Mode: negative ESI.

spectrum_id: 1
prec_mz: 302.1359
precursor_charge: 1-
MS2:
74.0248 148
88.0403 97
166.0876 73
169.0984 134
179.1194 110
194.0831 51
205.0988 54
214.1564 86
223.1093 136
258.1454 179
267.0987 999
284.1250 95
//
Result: Ion C12H20N3O6-, likely [M-H]- of C12H21N3O6; structure open. Class: Polypeptides. Retention time: 147 s. CE 30.
Possible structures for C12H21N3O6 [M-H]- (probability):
- 0.16 Asp-Leu-Gly, CC(C)CC(NC(=O)C(N)CC(=O)O)C(=O)NCC(=O)O
- 0.07 Asp-Ile-Gly, CCC(C)C(NC(=O)C(N)CC(=O)O)C(=O)NCC(=O)O
- 0.77 other
Fragment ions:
- 284.1250 = C12H18N3O5-
- 267.0987 = C12H15N2O5-
- 258.1454 = C11H20N3O4-
- 223.1093 = C11H15N2O3-
- 214.1564 = C10H20N3O2-
- 205.0988 = C11H13N2O2-
- 194.0831 = C10H12NO3-
- 179.1194 = C10H15N2O-
- 169.0984 = C8H13N2O2-
- 166.0876 = C9H12NO2-
- 88.0403 = C3H6NO2-
- 74.0248 = C2H4NO2-

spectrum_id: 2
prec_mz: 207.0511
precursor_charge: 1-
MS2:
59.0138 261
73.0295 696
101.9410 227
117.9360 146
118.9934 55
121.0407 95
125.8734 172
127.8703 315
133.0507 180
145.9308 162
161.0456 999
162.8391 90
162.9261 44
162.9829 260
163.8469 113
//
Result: The ion is C7H11O7-. Retention time: 145 s. CE 30.
Fragment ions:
- 161.0456 = C6H9O5-
- 133.0507 = C5H9O4-
- 73.0295 = C3H5O2-
- 59.0138 = C2H3O2-

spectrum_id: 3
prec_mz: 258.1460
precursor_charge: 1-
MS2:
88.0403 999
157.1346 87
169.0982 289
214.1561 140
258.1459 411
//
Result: The ion is C11H20N3O4-. Retention time: 152 s. CE 30.
Fragment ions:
- 258.1459 = C11H20N3O4- precursor
- 214.1561 = C10H20N3O2-
- 169.0982 = C8H13N2O2-
- 157.1346 = C8H17N2O-
- 88.0403 = C3H6NO2-

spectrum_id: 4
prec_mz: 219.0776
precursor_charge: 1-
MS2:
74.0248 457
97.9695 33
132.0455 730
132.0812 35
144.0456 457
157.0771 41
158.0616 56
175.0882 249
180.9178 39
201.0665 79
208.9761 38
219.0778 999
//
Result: The ion is C11H11N2O3-. Class: Indoles and derivatives. Retention time: 146 s. CE 30.
Fragment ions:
- 219.0778 = C11H11N2O3- precursor
- 201.0665 = C11H9N2O2-
- 175.0882 = C10H11N2O-
- 158.0616 = C10H8NO-
- 157.0771 = C10H9N2-
- 144.0456 = C9H6NO-
- 132.0812 = C9H10N-
- 132.0455 = C8H6NO-
- 74.0248 = C2H4NO2-

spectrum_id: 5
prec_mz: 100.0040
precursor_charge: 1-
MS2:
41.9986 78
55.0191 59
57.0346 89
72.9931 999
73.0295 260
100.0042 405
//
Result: Ion C3H2NO3-, likely [M-H]- of C3H3NO3; structure open. Retention time: 144 s. CE 30.
Possible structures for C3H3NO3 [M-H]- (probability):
- 0.15 2-cyano-2-hydroxyacetic acid, N#CC(O)C(=O)O (in silico)
- 0.05 [C-]#[N+]C(O)C(=O)O (in silico)
- 0.80 other
Fragment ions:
- 100.0042 = C3H2NO3- precursor
- 72.9931 = C2HO3-
- 41.9986 = CNO-

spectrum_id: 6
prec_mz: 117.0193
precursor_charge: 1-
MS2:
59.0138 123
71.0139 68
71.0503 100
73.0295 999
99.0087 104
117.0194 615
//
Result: The ion is C4H5O4-. Retention time: 146 s. CE 30.
Fragment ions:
- 117.0194 = C4H5O4- precursor
- 99.0087 = C4H3O3-
- 73.0295 = C3H5O2-
- 71.0139 = C3H3O2-
- 59.0138 = C2H3O2-

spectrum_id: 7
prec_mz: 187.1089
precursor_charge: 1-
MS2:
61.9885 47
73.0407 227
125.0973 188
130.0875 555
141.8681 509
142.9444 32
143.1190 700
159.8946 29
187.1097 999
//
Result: The ion is C8H15N2O3-. Class: Carboxylic acids and derivatives. May be an in-source fragment. Retention time: 147 s. CE 30.
Fragment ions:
- 187.1097 = C8H15N2O3- precursor
- 143.1190 = C7H15N2O-
- 130.0875 = C6H12NO2-
- 73.0407 = C2H5N2O-

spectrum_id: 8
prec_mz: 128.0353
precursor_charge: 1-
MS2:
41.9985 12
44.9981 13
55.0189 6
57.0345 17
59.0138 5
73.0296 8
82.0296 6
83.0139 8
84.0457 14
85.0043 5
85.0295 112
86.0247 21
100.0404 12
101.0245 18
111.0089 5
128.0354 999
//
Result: The ion is C5H6NO3-. May be an in-source fragment. Retention time: 147 s. CE 30.
Fragment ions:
- 128.0354 = C5H6NO3- precursor
- 111.0089 = C5H3O3-
- 101.0245 = C4H5O3-
- 100.0404 = C4H6NO2-
- 86.0247 = C3H4NO2-
- 85.0295 = C4H5O2-
- 84.0457 = C4H6NO-
- 83.0139 = C4H3O2-
- 82.0296 = C4H4NO-
- 73.0296 = C3H5O2-
- 59.0138 = C2H3O2-
- 57.0345 = C3H5O-
- 55.0189 = C3H3O-
- 44.9981 = CHO2-
- 41.9985 = CNO-

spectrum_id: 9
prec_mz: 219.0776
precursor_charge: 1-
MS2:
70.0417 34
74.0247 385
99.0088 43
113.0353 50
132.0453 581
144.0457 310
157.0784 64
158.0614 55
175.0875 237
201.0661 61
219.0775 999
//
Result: The ion is C11H11N2O3-. Class: Indoles and derivatives. Retention time: 150 s. CE 30.
Fragment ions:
- 219.0775 = C11H11N2O3- precursor
- 201.0661 = C11H9N2O2-
- 175.0875 = C10H11N2O-
- 158.0614 = C10H8NO-
- 144.0457 = C9H6NO-
- 132.0453 = C8H6NO-
- 113.0353 = C4H5N2O2-
- 99.0088 = C4H3O3-
- 74.0247 = C2H4NO2-

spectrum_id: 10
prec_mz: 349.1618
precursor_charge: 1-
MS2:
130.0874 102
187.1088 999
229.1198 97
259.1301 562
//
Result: The ion is C14H25N2O8-. Class: Carboxylic acids and derivatives. Retention time: 151 s. CE 30.
Fragment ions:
- 259.1301 = C11H19N2O5-
- 229.1198 = C10H17N2O4-
- 187.1088 = C8H15N2O3-
- 130.0874 = C6H12NO2-

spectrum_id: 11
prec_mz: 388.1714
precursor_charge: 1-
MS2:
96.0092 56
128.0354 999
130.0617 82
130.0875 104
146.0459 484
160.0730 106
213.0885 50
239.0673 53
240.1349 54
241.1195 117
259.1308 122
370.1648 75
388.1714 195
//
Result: Ion C16H26N3O8-, likely [M-H]- of C16H27N3O8; structure open. Retention time: 144 s. CE 30.
Fragment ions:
- 388.1714 = C16H26N3O8- precursor
- 259.1308 = C11H19N2O5-
- 241.1195 = C11H17N2O4-
- 240.1349 = C11H18N3O3-
- 239.0673 = C10H11N2O5-
- 213.0885 = C9H13N2O4-
- 160.0730 = C5H10N3O3-
- 146.0459 = C5H8NO4-
- 130.0875 = C6H12NO2-
- 130.0617 = C4H8N3O2-
- 128.0354 = C5H6NO3-
- 96.0092 = C4H2NO2-

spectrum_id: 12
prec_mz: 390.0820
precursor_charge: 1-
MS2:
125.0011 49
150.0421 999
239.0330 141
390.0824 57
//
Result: Ion C12H17N5O8P-, likely [M-H]- of C12H18N5O8P; structure open. Class: Purine nucleotides. Retention time: 151 s. CE 30.
Possible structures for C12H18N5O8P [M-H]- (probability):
- 0.15 CCOP(=O)(O)OC1C(CO)OC(n2cnc3c(=O)[nH]c(N)nc32)C1O
- 0.85 other
Fragment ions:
- 390.0824 = C12H17N5O8P- precursor
- 239.0330 = C7H12O7P-
- 150.0421 = C5H4N5O-
- 125.0011 = C2H6O4P-

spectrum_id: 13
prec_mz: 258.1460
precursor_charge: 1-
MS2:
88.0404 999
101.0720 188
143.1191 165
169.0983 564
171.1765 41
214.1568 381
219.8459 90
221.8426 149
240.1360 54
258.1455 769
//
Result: The ion is C11H20N3O4-. Retention time: 148 s. CE 30.
Fragment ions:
- 258.1455 = C11H20N3O4- precursor
- 240.1360 = C11H18N3O3-
- 214.1568 = C10H20N3O2-
- 169.0983 = C8H13N2O2-
- 143.1191 = C7H15N2O-
- 101.0720 = C4H9N2O-
- 88.0404 = C3H6NO2-

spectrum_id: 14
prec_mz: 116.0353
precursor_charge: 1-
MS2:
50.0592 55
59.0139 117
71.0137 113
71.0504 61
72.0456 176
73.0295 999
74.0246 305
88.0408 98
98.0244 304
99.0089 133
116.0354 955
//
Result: Ion C4H6NO3-, likely [M-H]- of C4H7NO3; structure open. Retention time: 144 s. CE 30.
Possible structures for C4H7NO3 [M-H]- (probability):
- 0.10 Succinamic acid, NC(=O)CCC(=O)O
- 0.90 other
Fragment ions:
- 116.0354 = C4H6NO3- precursor
- 99.0089 = C4H3O3-
- 98.0244 = C4H4NO2-
- 88.0408 = C3H6NO2-
- 74.0246 = C2H4NO2-
- 73.0295 = C3H5O2-
- 72.0456 = C3H6NO-
- 71.0137 = C3H3O2-
- 59.0139 = C2H3O2-

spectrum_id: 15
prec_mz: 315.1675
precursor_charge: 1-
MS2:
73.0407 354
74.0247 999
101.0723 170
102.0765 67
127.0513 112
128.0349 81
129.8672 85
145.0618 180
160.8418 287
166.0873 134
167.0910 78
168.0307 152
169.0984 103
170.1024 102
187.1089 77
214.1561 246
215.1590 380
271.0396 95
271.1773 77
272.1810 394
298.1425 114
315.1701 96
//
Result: Ion C13H23N4O5-, likely [M-H]- of C13H24N4O5; structure open. Class: Polypeptides. Retention time: 150 s. CE 30.
Fragment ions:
- 315.1701 = C13H23N4O5- precursor
- 271.1773 = C12H23N4O3-
- 214.1561 = C10H20N3O2-
- 187.1089 = C8H15N2O3-
- 169.0984 = C8H13N2O2-
- 168.0307 = C7H6NO4-
- 166.0873 = C9H12NO2-
- 145.0618 = C5H9N2O3-
- 128.0349 = C5H6NO3-
- 127.0513 = C5H7N2O2-
- 101.0723 = C4H9N2O-
- 74.0247 = C2H4NO2-
- 73.0407 = C2H5N2O-

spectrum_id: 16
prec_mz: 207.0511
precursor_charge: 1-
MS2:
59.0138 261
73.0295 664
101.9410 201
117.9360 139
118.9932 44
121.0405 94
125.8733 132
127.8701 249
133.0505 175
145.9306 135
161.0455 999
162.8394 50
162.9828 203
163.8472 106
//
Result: The ion is C7H11O7-. Retention time: 149 s. CE 30.
Fragment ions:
- 161.0455 = C6H9O5-
- 133.0505 = C5H9O4-
- 73.0295 = C3H5O2-
- 59.0138 = C2H3O2-

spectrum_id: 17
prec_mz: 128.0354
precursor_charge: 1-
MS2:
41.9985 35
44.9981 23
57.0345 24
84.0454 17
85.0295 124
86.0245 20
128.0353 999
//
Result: The ion is C5H6NO3-. May be an in-source fragment. Retention time: 151 s. CE 30.
Fragment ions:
- 128.0353 = C5H6NO3- precursor
- 86.0245 = C3H4NO2-
- 85.0295 = C4H5O2-
- 84.0454 = C4H6NO-
- 57.0345 = C3H5O-
- 44.9981 = CHO2-
- 41.9985 = CNO-

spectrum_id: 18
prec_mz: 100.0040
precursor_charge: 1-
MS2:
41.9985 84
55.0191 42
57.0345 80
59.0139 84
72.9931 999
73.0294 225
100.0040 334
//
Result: Ion C3H2NO3-, likely [M-H]- of C3H3NO3; structure open. Retention time: 150 s. CE 30.
Possible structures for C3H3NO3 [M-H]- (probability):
- 0.15 2-cyano-2-hydroxyacetic acid, N#CC(O)C(=O)O (in silico)
- 0.05 [C-]#[N+]C(O)C(=O)O (in silico)
- 0.80 other
Fragment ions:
- 100.0040 = C3H2NO3- precursor
- 72.9931 = C2HO3-
- 41.9985 = CNO-

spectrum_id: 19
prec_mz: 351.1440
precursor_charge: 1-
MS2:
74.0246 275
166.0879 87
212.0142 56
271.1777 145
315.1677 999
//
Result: Ion C13H24ClN4O5-, likely [M+Cl]- of C13H24N4O5; structure open. Class: Polypeptides. Retention time: 149 s. CE 30.
Fragment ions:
- 315.1677 = C13H23N4O5-
- 271.1777 = C12H23N4O3-
- 166.0879 = C9H12NO2-
- 74.0246 = C2H4NO2-

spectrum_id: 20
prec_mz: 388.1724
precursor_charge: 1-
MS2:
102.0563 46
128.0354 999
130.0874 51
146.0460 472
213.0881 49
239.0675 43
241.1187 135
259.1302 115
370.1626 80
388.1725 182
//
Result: Ion C16H26N3O8-, likely [M-H]- of C16H27N3O8; structure open. Retention time: 146 s. CE 30.
Fragment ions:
- 388.1725 = C16H26N3O8- precursor
- 370.1626 = C16H24N3O7-
- 259.1302 = C11H19N2O5-
- 241.1187 = C11H17N2O4-
- 239.0675 = C10H11N2O5-
- 213.0881 = C9H13N2O4-
- 146.0460 = C5H8NO4-
- 130.0874 = C6H12NO2-
- 128.0354 = C5H6NO3-
- 102.0563 = C4H8NO2-

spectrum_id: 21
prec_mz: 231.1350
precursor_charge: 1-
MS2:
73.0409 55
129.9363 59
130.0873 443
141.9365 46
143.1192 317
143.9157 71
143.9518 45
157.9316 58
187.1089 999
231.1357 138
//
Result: Ion C10H19N2O4-, likely [M-H]- of C10H20N2O4; structure open. Class: Carboxylic acids and derivatives. Retention time: 150 s. CE 30.
Possible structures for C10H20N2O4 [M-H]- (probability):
- 0.30 Threonylleucine, CC(C)CC(NC(=O)C(N)C(C)O)C(=O)O
- 0.20 Thr-Ile, CCC(C)C(NC(=O)C(N)C(C)O)C(=O)O
- 0.50 other
Fragment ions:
- 231.1357 = C10H19N2O4- precursor
- 187.1089 = C8H15N2O3-
- 143.1192 = C7H15N2O-
- 130.0873 = C6H12NO2-
- 73.0409 = C2H5N2O-

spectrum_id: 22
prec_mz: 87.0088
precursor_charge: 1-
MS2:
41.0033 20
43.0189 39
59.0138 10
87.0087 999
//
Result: The ion is C3H3O3-. Retention time: 149 s. CE 30.
Fragment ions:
- 87.0087 = C3H3O3- precursor
- 59.0138 = C2H3O2-
- 43.0189 = C2H3O-
- 41.0033 = C2HO-

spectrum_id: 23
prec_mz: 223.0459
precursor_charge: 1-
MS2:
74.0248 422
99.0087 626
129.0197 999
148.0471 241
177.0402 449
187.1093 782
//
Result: The ion is C7H11O8-. Retention time: 149 s. CE 30.
Fragment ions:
- 177.0402 = C6H9O6-
- 129.0197 = C5H5O4-
- 99.0087 = C4H3O3-

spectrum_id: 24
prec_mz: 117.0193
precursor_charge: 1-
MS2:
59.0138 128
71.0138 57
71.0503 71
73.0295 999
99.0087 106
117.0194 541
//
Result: The ion is C4H5O4-. Retention time: 151 s. CE 30.
Fragment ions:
- 117.0194 = C4H5O4- precursor
- 99.0087 = C4H3O3-
- 73.0295 = C3H5O2-
- 71.0138 = C3H3O2-
- 59.0138 = C2H3O2-

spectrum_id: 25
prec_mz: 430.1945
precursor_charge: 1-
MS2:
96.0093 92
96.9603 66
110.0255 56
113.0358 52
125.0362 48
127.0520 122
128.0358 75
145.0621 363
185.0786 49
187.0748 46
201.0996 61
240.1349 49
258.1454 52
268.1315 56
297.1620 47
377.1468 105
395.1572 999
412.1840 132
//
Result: Ion C17H28N5O8-, likely [M-H]- of C17H29N5O8; structure open. Class: Polypeptides. Retention time: 151 s. CE 30.
Fragment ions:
- 412.1840 = C17H26N5O7-
- 395.1572 = C17H23N4O7-
- 377.1468 = C17H21N4O6-
- 258.1454 = C11H20N3O4-
- 240.1349 = C11H18N3O3-
- 201.0996 = C7H13N4O3-
- 185.0786 = C4H13N2O6-
- 145.0621 = C5H9N2O3-
- 128.0358 = C5H6NO3-
- 127.0520 = C5H7N2O2-
- 125.0362 = C5H5N2O2-
- 113.0358 = C4H5N2O2-
- 110.0255 = C5H4NO2-
- 96.0093 = C4H2NO2-

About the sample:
Organism: Lacticaseibacillus casei
MS platform: Thermo Orbitrap Exploris 120
Preparation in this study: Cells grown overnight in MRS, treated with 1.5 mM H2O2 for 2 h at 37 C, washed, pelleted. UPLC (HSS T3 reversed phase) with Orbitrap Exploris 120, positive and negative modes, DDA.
Run details: time: 2 hours; treatment: hydrogen peroxide oxidative stress; dose: 1.5 mM; method: negative ion mode, reversed phase; medium: MRS; material: bacterial cells; genotype: wild type
Project: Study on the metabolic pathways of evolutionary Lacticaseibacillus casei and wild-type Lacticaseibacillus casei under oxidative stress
